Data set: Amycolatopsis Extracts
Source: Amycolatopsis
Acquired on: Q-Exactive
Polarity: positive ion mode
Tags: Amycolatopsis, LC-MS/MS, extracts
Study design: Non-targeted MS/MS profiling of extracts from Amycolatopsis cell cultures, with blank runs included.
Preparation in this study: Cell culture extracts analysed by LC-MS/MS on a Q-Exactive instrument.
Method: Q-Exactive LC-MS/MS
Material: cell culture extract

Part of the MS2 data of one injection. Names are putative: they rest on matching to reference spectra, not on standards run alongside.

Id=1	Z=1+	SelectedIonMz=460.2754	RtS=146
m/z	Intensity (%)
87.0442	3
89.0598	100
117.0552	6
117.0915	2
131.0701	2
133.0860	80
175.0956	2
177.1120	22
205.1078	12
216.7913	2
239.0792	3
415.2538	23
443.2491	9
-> C19H42NO11+; most likely C19H38O11 as [M+NH4]+. No structure assigned. Likely class: Carboxylic acids and derivatives. (p = 0.94).
Fragment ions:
m/z 443.2491 C19H39O11+ (NH3 lost)
m/z 415.2538 C18H39O10+ (CH3NO lost)
m/z 205.1078 C9H17O5+
m/z 177.1120 C8H17O4+
m/z 133.0860 C6H13O3+
m/z 117.0552 C5H9O3+
m/z 89.0598 C4H9O2+
Possible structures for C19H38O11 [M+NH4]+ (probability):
0.18 O=COCCOCCOCCOCCOCCOCCOCCOCCOCCO (in silico)
0.12 O=C(O)CCOCCOCCOCCOCCOCCOCCOCCOCCO
0.70 something else

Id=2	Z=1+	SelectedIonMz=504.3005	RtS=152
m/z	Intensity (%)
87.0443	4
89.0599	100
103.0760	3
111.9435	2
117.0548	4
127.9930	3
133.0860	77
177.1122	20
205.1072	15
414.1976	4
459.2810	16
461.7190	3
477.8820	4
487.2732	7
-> C21H46NO12+; most likely C21H42O12 as [M+NH4]+. No structure assigned. Likely class: Carboxylic acids and derivatives. (p = 0.98).
Fragment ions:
m/z 487.2732 C21H43O12+ (NH3 lost)
m/z 459.2810 C20H43O11+ (CH3NO lost)
m/z 205.1072 C9H17O5+
m/z 177.1122 C8H17O4+
m/z 133.0860 C6H13O3+
m/z 117.0548 C5H9O3+
m/z 89.0599 C4H9O2+
m/z 87.0443 C4H7O2+
Possible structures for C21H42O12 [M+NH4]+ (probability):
0.15 O=C(O)CCOCCOCCOCCOCCOCCOCCOCCOCCOCCO
0.07 COC(=O)COCCOCCOCCOCCOCCOCCOCCOCCOCCO
0.78 something else

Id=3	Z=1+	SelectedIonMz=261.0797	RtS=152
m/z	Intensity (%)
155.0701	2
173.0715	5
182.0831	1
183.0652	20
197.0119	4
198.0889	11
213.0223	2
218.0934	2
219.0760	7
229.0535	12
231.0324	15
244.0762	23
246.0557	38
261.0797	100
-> C11H17O5S+; most likely C11H16O5S as [M+H]+. No structure assigned. (p = 0.94).
Fragment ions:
m/z 261.0797 C11H17O5S+ (precursor)
m/z 246.0557 C10H14O5S+•
m/z 244.0762 C11H16O4S+•
m/z 231.0324 C9H11O5S+ (C2H6 lost)
m/z 229.0535 C10H13O4S+ (CH4O lost)
m/z 198.0889 C10H14O4+•
m/z 183.0652 C9H11O4+ (C2H6OS lost)
m/z 155.0701 C8H11O3+
Possible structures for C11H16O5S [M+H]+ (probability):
0.12 COc1cc([S+](C)[O-])c(OC)c(OC)c1OC (in silico)
0.88 something else

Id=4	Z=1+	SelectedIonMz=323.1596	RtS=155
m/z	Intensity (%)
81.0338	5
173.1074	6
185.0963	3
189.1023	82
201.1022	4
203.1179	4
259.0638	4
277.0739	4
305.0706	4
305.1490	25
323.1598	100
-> C16H23N2O5+; most likely C16H22N2O5 as [M+H]+. No structure assigned. (p = 0.97).
Fragment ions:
m/z 323.1598 C16H23N2O5+ (precursor)
m/z 305.1490 C16H21N2O4+ (H2O lost)
m/z 203.1179 C12H15N2O+
m/z 201.1022 C12H13N2O+
m/z 189.1023 C11H13N2O+
m/z 185.0963 C13H13O+
m/z 173.1074 C11H13N2+
m/z 81.0338 C5H5O+
Possible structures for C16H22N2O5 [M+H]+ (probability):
0.22 Cc1cc2nc(C)c(=O)n(CC(O)C(O)C(O)CO)c2cc1C (in silico)
0.04 CC1CCn2c(=O)n(CC(O)C(O)C(O)CO)c3cccc1c32
0.74 something else

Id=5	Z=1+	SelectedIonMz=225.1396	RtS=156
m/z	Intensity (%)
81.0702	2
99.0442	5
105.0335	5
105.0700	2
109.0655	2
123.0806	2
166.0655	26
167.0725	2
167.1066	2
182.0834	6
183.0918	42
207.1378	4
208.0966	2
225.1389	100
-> C15H17N2+; most likely C15H16N2 as [M+H]+. No structure assigned. (p = 0.94).
Fragment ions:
m/z 225.1389 C15H17N2+ (precursor)
m/z 183.0918 C12H11N2+ (C3H6 lost)
m/z 182.0834 C12H10N2+•
m/z 166.0655 C12H8N+ (C3H9N lost)
m/z 105.0700 C8H9+

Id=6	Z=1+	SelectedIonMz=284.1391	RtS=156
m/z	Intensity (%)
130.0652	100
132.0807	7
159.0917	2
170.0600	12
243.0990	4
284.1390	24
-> Level 2: cyclo(L-Trp-L-Pro) | C16H17N3O2 | [M+H]+ | C12CCCN1C(=O)C(Cc1c[nH]c3ccccc13)NC2=O. Belongs to Organic acids and derivatives / Carboxylic acids and derivatives.
Fragment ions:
m/z 284.1390 C16H18N3O2+ (precursor)
m/z 170.0600 C11H8NO+
m/z 159.0917 C10H11N2+ tryptophan immonium
m/z 132.0807 C9H10N+
m/z 130.0652 C9H8N+ indolylmethyl (quinolinium)

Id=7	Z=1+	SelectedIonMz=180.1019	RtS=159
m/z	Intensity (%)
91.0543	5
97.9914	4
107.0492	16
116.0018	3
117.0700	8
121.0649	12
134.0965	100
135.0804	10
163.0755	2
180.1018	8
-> Ion formula C10H14NO2+; adduct and structure open. Likely class: Carboxylic acids and derivatives. (p = 1.00).
Fragment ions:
m/z 180.1018 C10H14NO2+ (precursor)
m/z 135.0804 C9H11O+ (CH3NO lost)
m/z 134.0965 C9H12N+ (CH2O2 lost)
m/z 121.0649 C8H9O+ (C2H5NO lost)
m/z 117.0700 C9H9+ (CH5NO2 lost)
m/z 107.0492 C7H7O+ (C3H7NO lost)
m/z 91.0543 C7H7+ (C3H7NO2 lost)

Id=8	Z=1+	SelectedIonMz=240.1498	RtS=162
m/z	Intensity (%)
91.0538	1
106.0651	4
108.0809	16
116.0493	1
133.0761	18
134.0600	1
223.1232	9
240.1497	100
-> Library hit: Ditolylguanidine; C15H17N3; [M+H]+; Cc1ccccc1N=C(N)Nc1ccccc1C. A positional isomer or stereoisomer could give the same spectrum. Belongs to Benzene and substituted derivatives.
Fragment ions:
m/z 240.1497 C15H18N3+ (precursor)
m/z 223.1232 C15H15N2+ (NH3 lost)
m/z 133.0761 C8H9N2+
m/z 116.0493 C8H6N+
m/z 108.0809 C7H10N+
m/z 106.0651 C7H8N+

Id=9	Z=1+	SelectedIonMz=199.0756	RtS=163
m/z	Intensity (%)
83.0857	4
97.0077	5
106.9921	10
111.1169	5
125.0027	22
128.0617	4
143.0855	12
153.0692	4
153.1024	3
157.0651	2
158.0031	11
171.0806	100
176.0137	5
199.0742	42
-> Ion formula C13H11O2+; adduct and structure open. (p = 1.00).
Fragment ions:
m/z 199.0742 C13H11O2+ (precursor)
m/z 171.0806 C12H11O+ (CO lost)
m/z 143.0855 C11H11+ (C2O2 lost)

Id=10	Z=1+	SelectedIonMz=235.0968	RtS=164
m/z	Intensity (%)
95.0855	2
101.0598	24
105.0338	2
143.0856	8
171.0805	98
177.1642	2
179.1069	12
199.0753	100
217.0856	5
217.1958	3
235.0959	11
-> Ion formula C13H15O4+; adduct and structure open. (p = 0.99).
Fragment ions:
m/z 235.0959 C13H15O4+ (precursor)
m/z 217.0856 C13H13O3+ (H2O lost)
m/z 199.0753 C13H11O2+ (2 H2O lost)
m/z 179.1069 C11H15O2+ (C2O2 lost)
m/z 171.0805 C12H11O+ (CH2O2 + H2O lost)
m/z 143.0856 C11H11+ (C2H4O4 lost)
m/z 101.0598 C5H9O2+

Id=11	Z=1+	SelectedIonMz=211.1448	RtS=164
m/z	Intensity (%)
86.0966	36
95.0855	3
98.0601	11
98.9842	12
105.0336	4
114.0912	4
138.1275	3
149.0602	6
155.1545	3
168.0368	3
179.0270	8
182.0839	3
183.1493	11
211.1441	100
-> Ion formula C11H19N2O2+; adduct and structure open. Likely class: Carboxylic acids and derivatives. (p = 0.98).
Fragment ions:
m/z 211.1441 C11H19N2O2+ (precursor)
m/z 183.1493 C10H19N2O+ (CO lost)
m/z 155.1545 C9H19N2+ (C2O2 lost)
m/z 138.1275 C9H16N+ (C2H3NO2 lost)
m/z 114.0912 C6H12NO+ (C5H7NO lost)
m/z 105.0336 C7H5O+
m/z 98.0601 C5H8NO+
m/z 95.0855 C7H11+
m/z 86.0966 C5H12N+
Possible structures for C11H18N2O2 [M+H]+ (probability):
0.13 Cyclo(proline-leucine), CC(C)CC1NC(=O)C2CCCN2C1=O
0.87 something else

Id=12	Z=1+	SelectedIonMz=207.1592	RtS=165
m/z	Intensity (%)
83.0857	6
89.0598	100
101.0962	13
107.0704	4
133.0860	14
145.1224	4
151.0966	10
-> Ion formula C10H23O4+; adduct and structure open. Likely class: Organooxygen compounds. (p = 1.00).
Fragment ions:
m/z 151.0966 C6H15O4+ (C4H8 lost)
m/z 133.0860 C6H13O3+ (C4H10O lost)
m/z 101.0962 C6H13O+
m/z 89.0598 C4H9O2+
m/z 83.0857 C6H11+

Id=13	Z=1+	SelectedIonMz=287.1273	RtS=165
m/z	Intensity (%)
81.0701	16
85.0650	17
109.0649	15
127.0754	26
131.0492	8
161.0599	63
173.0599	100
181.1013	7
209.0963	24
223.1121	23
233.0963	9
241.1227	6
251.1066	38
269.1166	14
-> Ion formula C17H19O4+; adduct and structure open. (p = 0.98).
Fragment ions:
m/z 269.1166 C17H17O3+ (H2O lost)
m/z 251.1066 C17H15O2+ (2 H2O lost)
m/z 241.1227 C16H17O2+ (CH2O2 lost)
m/z 233.0963 C17H13O+ (3 H2O lost)
m/z 223.1121 C16H15O+ (CH2O2 + H2O lost)
m/z 209.0963 C15H13O+ (C2H6O3 lost)
m/z 181.1013 C14H13+
m/z 173.0599 C11H9O2+
m/z 161.0599 C10H9O2+
m/z 131.0492 C9H7O+
m/z 127.0754 C7H11O2+
m/z 109.0649 C7H9O+
m/z 85.0650 C5H9O+
m/z 81.0701 C6H9+

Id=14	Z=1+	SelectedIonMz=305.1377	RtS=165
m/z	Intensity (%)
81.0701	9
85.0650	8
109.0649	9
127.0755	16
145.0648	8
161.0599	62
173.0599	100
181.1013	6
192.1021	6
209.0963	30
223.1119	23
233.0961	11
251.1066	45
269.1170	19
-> Best ion formula, uncertain: C17H21O5+. (p = 0.78).
Fragment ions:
m/z 269.1170 C17H17O3+ (2 H2O lost)
m/z 251.1066 C17H15O2+ (3 H2O lost)
m/z 233.0961 C17H13O+ (H8O4 lost)
m/z 223.1119 C16H15O+ (CH6O4 lost)
m/z 209.0963 C15H13O+ (C2H8O4 lost)
m/z 181.1013 C14H13+
m/z 173.0599 C11H9O2+
m/z 161.0599 C10H9O2+
m/z 145.0648 C10H9O+
m/z 127.0755 C7H11O2+
m/z 109.0649 C7H9O+
m/z 85.0650 C5H9O+
m/z 81.0701 C6H9+

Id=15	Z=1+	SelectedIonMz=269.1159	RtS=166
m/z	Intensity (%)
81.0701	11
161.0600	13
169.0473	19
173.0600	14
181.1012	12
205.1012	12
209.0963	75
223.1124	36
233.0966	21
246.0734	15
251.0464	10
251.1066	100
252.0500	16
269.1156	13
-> Best ion formula, uncertain: C17H17O3+. This ion alone may not settle the call. (p = 0.54).
Fragment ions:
m/z 269.1156 C17H17O3+ (precursor)
m/z 251.1066 C17H15O2+ (H2O lost)
m/z 233.0966 C17H13O+ (2 H2O lost)
m/z 223.1124 C16H15O+ (CH2O2 lost)
m/z 209.0963 C15H13O+ (C2H4O2 lost)
m/z 205.1012 C16H13+ (CH2O2 + H2O lost)
m/z 181.1012 C14H13+ (C3H4O3 lost)
m/z 173.0600 C11H9O2+ (C6H8O lost)
m/z 161.0600 C10H9O2+
m/z 81.0701 C6H9+

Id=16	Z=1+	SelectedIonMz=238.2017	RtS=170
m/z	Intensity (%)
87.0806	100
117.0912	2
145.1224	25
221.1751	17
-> Ion formula C11H28NO4+; adduct and structure open. (p = 0.97).
Fragment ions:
m/z 221.1751 C11H25O4+ (NH3 lost)
m/z 145.1224 C8H17O2+ (C3H11NO2 lost)
m/z 87.0806 C5H11O+

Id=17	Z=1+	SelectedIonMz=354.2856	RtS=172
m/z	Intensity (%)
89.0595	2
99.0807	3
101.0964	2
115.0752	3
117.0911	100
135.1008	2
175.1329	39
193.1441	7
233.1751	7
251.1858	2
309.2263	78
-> C17H40NO6+; most likely C17H36O6 as [M+NH4]+. No structure assigned. Likely class: Organooxygen compounds. (p = 0.98).
Fragment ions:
m/z 309.2263 C15H33O6+ (C2H7N lost)
m/z 193.1441 C9H21O4+
m/z 175.1329 C9H19O3+
m/z 117.0911 C6H13O2+
Possible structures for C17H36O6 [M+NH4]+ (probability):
0.43 CCOCC(C)OCC(C)OCC(C)OCC(C)OCC(C)O
0.11 CCOC(C)COC(C)COC(C)COC(C)COC(C)CO
0.03 CCOCCCOCCCOCCCOCCCOCCCO (in silico)
0.43 something else

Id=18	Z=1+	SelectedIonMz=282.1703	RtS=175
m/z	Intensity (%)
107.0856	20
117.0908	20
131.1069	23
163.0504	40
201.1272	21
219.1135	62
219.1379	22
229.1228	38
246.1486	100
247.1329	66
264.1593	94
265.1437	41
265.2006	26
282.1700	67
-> Formula C15H23NO4, ion [M+H]+. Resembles Cycloheximide (CC1CC(C)C(=O)C(C(O)CC2CC(=O)NC(=O)C2)C1) but not peak for peak; possibly an isomer. Compound class: Organoheterocyclic compounds > Piperidines.
Fragment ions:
m/z 282.1700 C15H24NO4+ (precursor)
m/z 265.1437 C15H21O4+ (NH3 lost)
m/z 264.1593 C15H22NO3+ (H2O lost)
m/z 247.1329 C15H19O3+ (H2O + NH3 lost)
m/z 246.1486 C15H20NO2+ (2 H2O lost)
m/z 229.1228 C15H17O2+ (2 H2O + NH3 lost)
m/z 219.1379 C14H19O2+ (CH5NO2 lost)
m/z 201.1272 C14H17O+ (CH7NO3 lost)
m/z 107.0856 C8H11+

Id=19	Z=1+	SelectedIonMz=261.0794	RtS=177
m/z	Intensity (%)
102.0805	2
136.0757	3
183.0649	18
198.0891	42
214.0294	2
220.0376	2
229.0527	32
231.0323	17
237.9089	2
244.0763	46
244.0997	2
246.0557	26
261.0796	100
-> C11H17O5S+; most likely C11H16O5S as [M+H]+. No structure assigned. (p = 0.95).
Fragment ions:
m/z 261.0796 C11H17O5S+ (precursor)
m/z 246.0557 C10H14O5S+•
m/z 244.0763 C11H16O4S+•
m/z 231.0323 C9H11O5S+ (C2H6 lost)
m/z 229.0527 C10H13O4S+ (CH4O lost)
m/z 198.0891 C10H14O4+•
m/z 183.0649 C9H11O4+ (C2H6OS lost)
Possible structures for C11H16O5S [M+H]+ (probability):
0.12 COc1cc([S+](C)[O-])c(OC)c(OC)c1OC (in silico)
0.88 something else

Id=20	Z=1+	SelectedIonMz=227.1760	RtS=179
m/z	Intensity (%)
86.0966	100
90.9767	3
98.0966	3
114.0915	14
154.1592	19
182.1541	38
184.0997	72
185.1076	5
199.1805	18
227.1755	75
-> C12H23N2O2+; most likely C12H22N2O2 as [M+H]+. No structure assigned. Likely class: Carboxylic acids and derivatives. (p = 0.97).
Fragment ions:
m/z 227.1755 C12H23N2O2+ (precursor)
m/z 199.1805 C11H23N2O+ (CO lost)
m/z 182.1541 C11H20NO+ (CH3NO lost)
m/z 154.1592 C10H20N+ (C2H3NO2 lost)
m/z 114.0915 C6H12NO+
m/z 86.0966 C5H12N+
Possible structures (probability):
0.45 Cyclo(L-leucyl-leucyl), CC(C)CC1NC(=O)C(CC(C)C)NC1=O as [M+H]+
0.08 Cyclo-(Leu-Ile), CCC(C)C1N=C(O)C(CC(C)C)N=C1O as [M+H]+
0.05 cyclo(L-isoleucyl-isoleucyl), CCC(C)C1NC(=O)C(C(C)CC)NC1=O as [M+H]+
0.04 Leucylleucine, CC(C)CC(N)C(=O)NC(CC(C)C)C(=O)O as [M+H-H2O]+
0.38 something else

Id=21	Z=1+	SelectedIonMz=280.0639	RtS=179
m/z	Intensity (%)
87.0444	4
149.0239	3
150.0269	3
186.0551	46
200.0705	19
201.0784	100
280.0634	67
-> C13H14NO4S+; most likely C13H13NO4S as [M+H]+. No structure assigned. (p = 0.87).
Fragment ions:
m/z 280.0634 C13H14NO4S+ (precursor)
m/z 201.0784 C12H11NO2+•
m/z 200.0705 C12H10NO2+ (CH4O2S lost)
m/z 186.0551 C11H8NO2+ (C2H6O2S lost)

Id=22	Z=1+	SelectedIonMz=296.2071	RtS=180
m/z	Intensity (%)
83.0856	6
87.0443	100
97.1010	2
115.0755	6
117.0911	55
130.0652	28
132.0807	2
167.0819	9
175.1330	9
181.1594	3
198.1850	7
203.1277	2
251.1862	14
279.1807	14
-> Ion formula C13H30NO6+; adduct and structure open. (p = 0.99).
Fragment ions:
m/z 279.1807 C13H27O6+ (NH3 lost)
m/z 251.1862 C12H27O5+ (CH3NO lost)
m/z 198.1850 C12H24NO+ (CH6O5 lost)
m/z 175.1330 C9H19O3+
m/z 117.0911 C6H13O2+
m/z 115.0755 C6H11O2+
m/z 87.0443 C4H7O2+
m/z 83.0856 C6H11+

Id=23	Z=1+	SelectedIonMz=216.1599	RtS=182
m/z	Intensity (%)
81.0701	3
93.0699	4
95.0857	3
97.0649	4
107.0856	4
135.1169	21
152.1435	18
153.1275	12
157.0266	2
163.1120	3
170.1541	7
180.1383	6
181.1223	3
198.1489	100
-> C11H22NO3+; most likely C11H21NO3 as [M+H]+. No structure assigned. (p = 1.00).
Fragment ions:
m/z 198.1489 C11H20NO2+ (H2O lost)
m/z 180.1383 C11H18NO+ (2 H2O lost)
m/z 170.1541 C10H20NO+ (CH2O2 lost)
m/z 153.1275 C10H17O+ (CH5NO2 lost)
m/z 152.1435 C10H18N+ (CH2O2 + H2O lost)
m/z 135.1169 C10H15+ (CH7NO3 lost)
m/z 107.0856 C8H11+
Possible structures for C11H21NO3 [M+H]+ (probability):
0.19 11-amino-11-oxoundecanoic acid, NC(=O)CCCCCCCCCC(=O)O (in silico)
0.03 11-amino-2-oxoundecanoic acid, NCCCCCCCCCC(=O)C(=O)O
0.78 something else

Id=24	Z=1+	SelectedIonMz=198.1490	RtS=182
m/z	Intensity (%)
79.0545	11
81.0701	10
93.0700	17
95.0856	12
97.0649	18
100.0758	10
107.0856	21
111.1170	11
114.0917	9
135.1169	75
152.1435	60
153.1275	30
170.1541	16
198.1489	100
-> Ion formula C11H20NO2+; adduct and structure open. (p = 1.00).
Fragment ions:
m/z 198.1489 C11H20NO2+ (precursor)
m/z 170.1541 C10H20NO+ (CO lost)
m/z 153.1275 C10H17O+ (CH3NO lost)
m/z 152.1435 C10H18N+ (CH2O2 lost)
m/z 135.1169 C10H15+ (CH5NO2 lost)
m/z 114.0917 C6H12NO+ (C5H8O lost)
m/z 111.1170 C8H15+ (C3H5NO2 lost)
m/z 107.0856 C8H11+ (C3H9NO2 lost)
m/z 100.0758 C5H10NO+ (C6H10O lost)
m/z 97.0649 C6H9O+
m/z 95.0856 C7H11+
m/z 93.0700 C7H9+
m/z 81.0701 C6H9+
m/z 79.0545 C6H7+

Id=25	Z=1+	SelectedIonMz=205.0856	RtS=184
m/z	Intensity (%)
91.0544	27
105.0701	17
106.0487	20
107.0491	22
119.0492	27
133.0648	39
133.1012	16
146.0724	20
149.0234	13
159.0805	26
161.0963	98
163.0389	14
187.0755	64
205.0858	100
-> Ion formula C12H13O3+; adduct and structure open. (p = 1.00).
Fragment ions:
m/z 205.0858 C12H13O3+ (precursor)
m/z 187.0755 C12H11O2+ (H2O lost)
m/z 163.0389 C9H7O3+ (C3H6 lost)
m/z 161.0963 C11H13O+ (CO2 lost)
m/z 159.0805 C11H11O+ (CH2O2 lost)
m/z 149.0234 C8H5O3+ (C4H8 lost)
m/z 146.0724 C10H10O+•
m/z 133.1012 C10H13+ (C2O3 lost)
m/z 133.0648 C9H9O+ (C3H4O2 lost)
m/z 119.0492 C8H7O+ (C4H6O2 lost)
m/z 107.0491 C7H7O+ (C5H6O2 lost)
m/z 105.0701 C8H9+
m/z 91.0544 C7H7+

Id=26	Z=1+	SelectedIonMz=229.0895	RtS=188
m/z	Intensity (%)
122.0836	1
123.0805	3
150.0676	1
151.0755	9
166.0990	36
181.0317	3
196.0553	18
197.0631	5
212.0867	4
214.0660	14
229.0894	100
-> C11H17O3S+; most likely C11H16O3S as [M+H]+. No structure assigned. Likely class: Benzene and substituted derivatives. (p = 0.92).
Fragment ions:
m/z 229.0894 C11H17O3S+ (precursor)
m/z 214.0660 C10H14O3S+•
m/z 212.0867 C11H16O2S+•
m/z 197.0631 C10H13O2S+ (CH4O lost)
m/z 196.0553 C10H12O2S+•
m/z 181.0317 C9H9O2S+ (C2H8O lost)
m/z 166.0990 C10H14O2+•
m/z 151.0755 C9H11O2+ (C2H6OS lost)
m/z 123.0805 C8H11O+

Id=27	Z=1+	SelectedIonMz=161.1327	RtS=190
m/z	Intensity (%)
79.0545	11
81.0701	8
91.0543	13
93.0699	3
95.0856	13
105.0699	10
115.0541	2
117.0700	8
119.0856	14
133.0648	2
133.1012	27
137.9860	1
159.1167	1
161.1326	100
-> Ion formula C12H17+; adduct and structure open. (p = 0.99).
Fragment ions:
m/z 161.1326 C12H17+ (precursor)
m/z 133.1012 C10H13+ (C2H4 lost)
m/z 119.0856 C9H11+ (C3H6 lost)
m/z 117.0700 C9H9+ (C3H8 lost)
m/z 105.0699 C8H9+ (C4H8 lost)
m/z 95.0856 C7H11+ (C5H6 lost)
m/z 93.0699 C7H9+ (C5H8 lost)
m/z 91.0543 C7H7+ (C5H10 lost)
m/z 81.0701 C6H9+ (C6H8 lost)
m/z 79.0545 C6H7+ (C6H10 lost)

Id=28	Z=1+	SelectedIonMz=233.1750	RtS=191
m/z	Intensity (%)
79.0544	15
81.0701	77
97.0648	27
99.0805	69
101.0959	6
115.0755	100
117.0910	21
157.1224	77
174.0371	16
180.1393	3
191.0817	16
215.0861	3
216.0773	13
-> Ion formula C12H25O4+; adduct and structure open. (p = 0.99).
Fragment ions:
m/z 157.1224 C9H17O2+ (C3H8O2 lost)
m/z 117.0910 C6H13O2+
m/z 115.0755 C6H11O2+
m/z 101.0959 C6H13O+
m/z 99.0805 C6H11O+
m/z 97.0648 C6H9O+
m/z 81.0701 C6H9+
m/z 79.0544 C6H7+

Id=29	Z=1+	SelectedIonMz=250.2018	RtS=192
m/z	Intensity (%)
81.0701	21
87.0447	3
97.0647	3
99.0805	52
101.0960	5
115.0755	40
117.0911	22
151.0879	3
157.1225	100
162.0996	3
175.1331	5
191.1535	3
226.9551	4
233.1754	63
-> C12H28NO4+; most likely C12H24O4 as [M+NH4]+. No structure assigned. (p = 0.97).
Fragment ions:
m/z 233.1754 C12H25O4+ (NH3 lost)
m/z 175.1331 C9H19O3+ (C3H9NO lost)
m/z 157.1225 C9H17O2+ (C3H11NO2 lost)
m/z 117.0911 C6H13O2+
m/z 115.0755 C6H11O2+
m/z 101.0960 C6H13O+
m/z 99.0805 C6H11O+
m/z 81.0701 C6H9+

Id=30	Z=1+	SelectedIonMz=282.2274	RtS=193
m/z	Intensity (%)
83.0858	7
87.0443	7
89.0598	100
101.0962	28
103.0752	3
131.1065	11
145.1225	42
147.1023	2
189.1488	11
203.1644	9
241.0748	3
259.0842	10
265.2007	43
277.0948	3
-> C13H32NO5+; most likely C13H28O5 as [M+NH4]+. No structure assigned. Likely class: Organooxygen compounds. (p = 0.96).
Fragment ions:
m/z 265.2007 C13H29O5+ (NH3 lost)
m/z 203.1644 C11H23O3+ (C2H9NO2 lost)
m/z 189.1488 C10H21O3+ (C3H11NO2 lost)
m/z 145.1225 C8H17O2+
m/z 131.1065 C7H15O2+
m/z 101.0962 C6H13O+
m/z 89.0598 C4H9O2+
m/z 87.0443 C4H7O2+
m/z 83.0858 C6H11+
Possible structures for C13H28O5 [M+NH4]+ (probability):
0.18 1-[2-[2-(2-butoxyethoxy)ethoxy]ethoxy]propan-2-ol, CCCCOCCOCCOCCOCC(C)O
0.05 3-[2-[2-(2-butoxyethoxy)ethoxy]ethoxy]propan-1-ol, CCCCOCCOCCOCCOCCCO (in silico)
0.77 something else

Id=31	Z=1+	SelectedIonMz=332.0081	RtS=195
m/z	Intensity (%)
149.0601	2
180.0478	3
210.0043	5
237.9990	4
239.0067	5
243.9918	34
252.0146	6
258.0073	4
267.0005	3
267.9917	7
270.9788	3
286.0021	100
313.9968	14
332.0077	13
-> C12H14NO4S3+; most likely C12H13NO4S3 as [M+H]+. No structure assigned. Likely class: Benzothiazines. (p = 0.92).
Fragment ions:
m/z 332.0077 C12H14NO4S3+ (precursor)
m/z 313.9968 C12H12NO3S3+ (H2O lost)
m/z 286.0021 C11H12NO2S3+ (CH2O2 lost)
m/z 267.9917 C11H10NOS3+ (CH2O2 + H2O lost)
m/z 258.0073 C10H12NOS3+ (C2H2O3 lost)
m/z 252.0146 C11H10NO2S2+ (CH4O2S lost)
m/z 243.9918 C9H10NOS3+ (C3H4O3 lost)
m/z 237.9990 C10H8NO2S2+ (C2H6O2S lost)
m/z 210.0043 C9H8NOS2+

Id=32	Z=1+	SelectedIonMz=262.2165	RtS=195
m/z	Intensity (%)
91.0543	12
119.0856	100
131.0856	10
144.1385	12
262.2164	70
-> Ion formula C17H28NO+; adduct and structure open. (p = 0.91).
Fragment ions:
m/z 262.2164 C17H28NO+ (precursor)
m/z 144.1385 C8H18NO+
m/z 131.0856 C10H11+
m/z 119.0856 C9H11+
m/z 91.0543 C7H7+

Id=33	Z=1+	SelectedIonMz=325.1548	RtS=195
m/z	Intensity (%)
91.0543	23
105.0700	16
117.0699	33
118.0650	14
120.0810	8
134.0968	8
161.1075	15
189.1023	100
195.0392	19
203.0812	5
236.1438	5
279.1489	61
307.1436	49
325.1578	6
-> C19H21N2O3+; most likely C19H20N2O3 as [M+H]+. No structure assigned. (p = 0.97).
Fragment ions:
m/z 325.1578 C19H21N2O3+ (precursor)
m/z 307.1436 C19H19N2O2+ (H2O lost)
m/z 279.1489 C18H19N2O+ (CH2O2 lost)
m/z 236.1438 C17H18N+ (C2H3NO3 lost)
m/z 203.0812 C11H11N2O2+
m/z 189.1023 C11H13N2O+
m/z 161.1075 C10H13N2+
m/z 134.0968 C9H12N+
m/z 120.0810 C8H10N+
m/z 118.0650 C8H8N+
m/z 117.0699 C9H9+
m/z 105.0700 C8H9+
m/z 91.0543 C7H7+
